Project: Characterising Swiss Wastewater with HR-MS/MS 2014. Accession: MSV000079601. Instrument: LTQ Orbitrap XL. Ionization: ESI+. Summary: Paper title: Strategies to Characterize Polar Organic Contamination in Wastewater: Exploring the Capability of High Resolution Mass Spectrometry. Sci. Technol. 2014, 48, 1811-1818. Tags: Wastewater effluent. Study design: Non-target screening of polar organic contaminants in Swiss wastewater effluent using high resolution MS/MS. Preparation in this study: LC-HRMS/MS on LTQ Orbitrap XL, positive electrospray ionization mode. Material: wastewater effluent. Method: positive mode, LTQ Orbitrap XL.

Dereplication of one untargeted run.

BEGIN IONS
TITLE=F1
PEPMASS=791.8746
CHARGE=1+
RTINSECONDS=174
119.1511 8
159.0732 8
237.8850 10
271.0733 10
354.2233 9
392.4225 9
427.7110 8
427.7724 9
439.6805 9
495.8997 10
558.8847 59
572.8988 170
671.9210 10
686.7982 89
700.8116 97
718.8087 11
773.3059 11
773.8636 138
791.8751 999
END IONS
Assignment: Putatively iopromide (C18H24I3N3O8, [M+H]+): COCC(=O)Nc1c(I)c(C(=O)NCC(O)CO)c(I)c(C(=O)N(C)CC(O)CO)c1I

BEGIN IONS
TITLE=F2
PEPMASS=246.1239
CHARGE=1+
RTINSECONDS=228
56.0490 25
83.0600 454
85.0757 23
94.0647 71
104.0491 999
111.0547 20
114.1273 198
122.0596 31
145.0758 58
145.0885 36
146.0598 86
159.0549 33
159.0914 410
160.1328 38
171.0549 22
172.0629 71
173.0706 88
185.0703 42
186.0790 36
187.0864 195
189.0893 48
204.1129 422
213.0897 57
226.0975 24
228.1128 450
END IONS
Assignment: C13H15N3O2, seen as [M+H]+. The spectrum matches 4-Acetamidoantipyrine, CC(=O)Nc1c(C)n(C)n(-c2ccccc2)c1=O (MSI level 2).

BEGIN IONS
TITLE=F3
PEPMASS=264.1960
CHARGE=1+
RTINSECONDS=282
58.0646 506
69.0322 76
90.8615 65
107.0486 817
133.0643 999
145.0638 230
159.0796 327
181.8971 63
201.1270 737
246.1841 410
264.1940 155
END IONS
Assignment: Tentative: Desvenlafaxine (C16H25NO2, [M+H]+), CN(C)CC(c1ccc(O)cc1)C1(O)CCCCC1, or a close isomer.

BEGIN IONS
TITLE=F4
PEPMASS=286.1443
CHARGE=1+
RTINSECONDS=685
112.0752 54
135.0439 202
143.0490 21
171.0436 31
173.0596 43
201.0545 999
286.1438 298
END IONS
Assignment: C17H19NO3, seen as [M+H]+. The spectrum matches Piperine, C1CCN(C(=O)C=CC=Cc2ccc3c(c2)OCO3)CC1 (MSI level 2).
